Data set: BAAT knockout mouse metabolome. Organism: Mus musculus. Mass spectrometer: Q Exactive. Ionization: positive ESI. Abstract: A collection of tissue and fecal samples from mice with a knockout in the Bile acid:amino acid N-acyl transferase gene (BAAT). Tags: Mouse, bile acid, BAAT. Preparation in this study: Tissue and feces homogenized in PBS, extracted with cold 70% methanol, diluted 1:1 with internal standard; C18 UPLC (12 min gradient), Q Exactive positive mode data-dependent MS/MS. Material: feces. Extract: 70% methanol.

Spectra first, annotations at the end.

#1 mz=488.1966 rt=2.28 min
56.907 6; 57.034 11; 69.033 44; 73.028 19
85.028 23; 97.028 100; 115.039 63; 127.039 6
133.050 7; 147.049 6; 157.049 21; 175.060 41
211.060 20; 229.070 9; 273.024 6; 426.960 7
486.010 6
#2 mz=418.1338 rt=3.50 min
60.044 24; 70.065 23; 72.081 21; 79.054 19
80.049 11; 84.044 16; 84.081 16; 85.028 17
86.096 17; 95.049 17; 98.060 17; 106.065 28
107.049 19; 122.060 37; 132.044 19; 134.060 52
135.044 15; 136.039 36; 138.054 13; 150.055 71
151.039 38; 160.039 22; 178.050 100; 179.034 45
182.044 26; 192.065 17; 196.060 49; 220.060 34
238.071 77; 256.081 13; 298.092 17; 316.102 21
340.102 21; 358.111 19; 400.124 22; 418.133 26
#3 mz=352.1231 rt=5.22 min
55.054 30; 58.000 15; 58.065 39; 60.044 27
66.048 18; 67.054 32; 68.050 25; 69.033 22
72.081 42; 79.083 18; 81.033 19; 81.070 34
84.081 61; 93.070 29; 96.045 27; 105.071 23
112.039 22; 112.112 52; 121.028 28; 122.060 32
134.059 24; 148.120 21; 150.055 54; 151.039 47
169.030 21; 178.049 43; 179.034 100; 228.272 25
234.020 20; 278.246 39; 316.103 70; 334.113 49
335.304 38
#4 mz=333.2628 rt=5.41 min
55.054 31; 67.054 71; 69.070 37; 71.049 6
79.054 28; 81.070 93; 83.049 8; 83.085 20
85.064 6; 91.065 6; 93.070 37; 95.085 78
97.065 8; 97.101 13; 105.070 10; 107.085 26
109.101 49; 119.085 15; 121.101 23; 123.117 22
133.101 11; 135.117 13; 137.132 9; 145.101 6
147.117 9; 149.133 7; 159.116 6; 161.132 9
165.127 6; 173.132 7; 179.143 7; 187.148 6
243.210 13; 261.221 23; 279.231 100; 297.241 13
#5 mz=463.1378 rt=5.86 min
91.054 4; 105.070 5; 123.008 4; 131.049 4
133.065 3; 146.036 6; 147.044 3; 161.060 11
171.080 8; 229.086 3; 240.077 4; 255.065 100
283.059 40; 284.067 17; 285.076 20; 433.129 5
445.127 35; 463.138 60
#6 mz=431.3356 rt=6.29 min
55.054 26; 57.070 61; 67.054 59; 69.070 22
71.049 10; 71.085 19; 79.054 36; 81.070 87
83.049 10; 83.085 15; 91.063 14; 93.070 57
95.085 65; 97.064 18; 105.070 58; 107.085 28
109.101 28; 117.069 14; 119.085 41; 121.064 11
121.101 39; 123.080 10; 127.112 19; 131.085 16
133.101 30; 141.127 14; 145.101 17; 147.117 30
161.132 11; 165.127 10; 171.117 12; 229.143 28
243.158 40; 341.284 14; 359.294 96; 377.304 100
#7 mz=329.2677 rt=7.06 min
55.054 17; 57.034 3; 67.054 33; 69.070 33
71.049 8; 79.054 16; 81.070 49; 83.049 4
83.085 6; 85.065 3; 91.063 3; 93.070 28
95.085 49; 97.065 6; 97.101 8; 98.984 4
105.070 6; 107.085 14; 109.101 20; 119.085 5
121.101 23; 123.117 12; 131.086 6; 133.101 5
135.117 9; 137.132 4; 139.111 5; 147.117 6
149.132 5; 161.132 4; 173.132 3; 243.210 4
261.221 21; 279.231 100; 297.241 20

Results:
1 (488.1966): Ion formula C18H34NO14+; adduct and structure open. Likely class: Organooxygen compounds.
Peak formulas, by exact mass: 57.034 C3H5O+; 69.033 C4H5O+; 73.028 C3H5O2+; 85.028 C4H5O2+; 97.028 C5H5O2+; 115.039 C5H7O3+; 127.039 C6H7O3+; 133.050 C5H9O4+; 157.049 C7H9O4+; 175.060 C7H11O5+; 211.060 C10H11O5+; 229.070 C10H13O6+
2 (418.1338): Ion formula C17H24NO11+; adduct and structure open.
Peak formulas, by exact mass: 60.044 C2H6NO+; 70.065 C4H8N+; 72.081 C4H10N+; 79.054 C6H7+; 80.049 C5H6N+; 84.044 C4H6NO+; 84.081 C5H10N+; 85.028 C4H5O2+; 86.096 C5H12N+; 95.049 C6H7O+; 98.060 C5H8NO+; 106.065 C7H8N+; 107.049 C7H7O+; 122.060 C7H8NO+; 132.044 C8H6NO+; 134.060 C8H8NO+; 135.044 C8H7O2+; 136.039 C7H6NO2+; 138.054 C7H8NO2+; 150.055 C8H8NO2+; 151.039 C8H7O3+; 160.039 C9H6NO2+; 178.050 C9H8NO3+; 179.034 C9H7O4+; 182.044 C8H8NO4+; 192.065 C10H10NO3+; 196.060 C9H10NO4+; 220.060 C11H10NO4+; 238.071 C11H12NO5+; 256.081 C11H14NO6+; 298.092 C13H16NO7+; 316.102 C13H18NO8+; 340.102 C15H18NO8+; 358.111 C15H20NO9+; 400.124 C17H22NO10+; 418.133 precursor
3 (352.1231): Ion formula C13H22NO10+; adduct and structure open. Likely class: Organooxygen compounds.
Peak formulas, by exact mass: 55.054 C4H7+; 58.065 C3H8N+; 60.044 C2H6NO+; 67.054 C5H7+; 68.050 C4H6N+; 69.033 C4H5O+; 72.081 C4H10N+; 81.033 C5H5O+; 81.070 C6H9+; 84.081 C5H10N+; 93.070 C7H9+; 96.045 C5H6NO+; 105.071 C8H9+; 112.039 C5H6NO2+; 112.112 C7H14N+; 121.028 C7H5O2+; 122.060 C7H8NO+; 134.059 C8H8NO+; 150.055 C8H8NO2+; 151.039 C8H7O3+; 178.049 C9H8NO3+; 179.034 C9H7O4+; 316.103 C13H18NO8+; 334.113 C13H20NO9+
4 (333.2628): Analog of FA 18:1;O2; mass difference +18.0106, +H2O. Ion formula C18H37O5+. Probably water added: a hydrated form, or a less dehydrated ion of the same compound; the site is not known. The scaffold is a hypothesis.
Peak formulas, by exact mass: 55.054 C4H7+; 67.054 C5H7+; 69.070 C5H9+; 71.049 C4H7O+; 79.054 C6H7+; 81.070 C6H9+; 83.049 C5H7O+; 83.085 C6H11+; 85.064 C5H9O+; 93.070 C7H9+; 95.085 C7H11+; 97.065 C6H9O+; 97.101 C7H13+; 105.070 C8H9+; 107.085 C8H11+; 109.101 C8H13+; 119.085 C9H11+; 121.101 C9H13+; 123.117 C9H15+; 135.117 C10H15+; 137.132 C10H17+; 145.101 C11H13+; 147.117 C11H15+; 149.133 C11H17+; 159.116 C12H15+; 165.127 C11H17O+; 173.132 C13H17+; 261.221 C18H29O+; 279.231 C18H31O2+; 297.241 C18H33O3+
5 (463.1378): Ion formula C26H23O8+; adduct and structure open.
Peak formulas, by exact mass: 91.054 C7H7+; 105.070 C8H9+; 161.060 C10H9O2+; 171.080 C12H11O+; 255.065 C15H11O4+; 283.059 C16H11O5+; 284.067 C16H12O5+•; 285.076 C16H13O5+; 433.129 C25H21O7+; 445.127 C26H21O7+; 463.138 precursor
6 (431.3356): C24H47O6+; most likely C24H46O6 as [M+H]+. No structure assigned.
Peak formulas, by exact mass: 55.054 C4H7+; 57.070 C4H9+; 67.054 C5H7+; 69.070 C5H9+; 71.049 C4H7O+; 71.085 C5H11+; 79.054 C6H7+; 81.070 C6H9+; 83.049 C5H7O+; 83.085 C6H11+; 93.070 C7H9+; 95.085 C7H11+; 97.064 C6H9O+; 105.070 C8H9+; 107.085 C8H11+; 109.101 C8H13+; 117.069 C9H9+; 119.085 C9H11+; 121.064 C8H9O+; 121.101 C9H13+; 123.080 C8H11O+; 127.112 C8H15O+; 131.085 C10H11+; 133.101 C10H13+; 141.127 C9H17O+; 145.101 C11H13+; 147.117 C11H15+; 161.132 C12H17+; 165.127 C11H17O+; 171.117 C13H15+; 229.143 C12H21O4+; 243.158 C13H23O4+; 341.284 C24H37O+; 359.294 C24H39O2+; 377.304 C24H41O3+
7 (329.2677): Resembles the [M+H-H2O]+ spectrum of FA 18:1;O methyl ester (m/z 295.2632); the precursor differs by +H2O2. Ion formula C19H37O4+. Treat the relationship as a lead only.
Peak formulas, by exact mass: 55.054 C4H7+; 67.054 C5H7+; 69.070 C5H9+; 79.054 C6H7+; 81.070 C6H9+; 83.085 C6H11+; 93.070 C7H9+; 95.085 C7H11+; 97.065 C6H9O+; 97.101 C7H13+; 105.070 C8H9+; 107.085 C8H11+; 109.101 C8H13+; 119.085 C9H11+; 121.101 C9H13+; 123.117 C9H15+; 133.101 C10H13+; 135.117 C10H15+; 137.132 C10H17+; 139.111 C9H15O+; 147.117 C11H15+; 149.132 C11H17+; 161.132 C12H17+; 279.231 C18H31O2+; 297.241 C18H33O3+
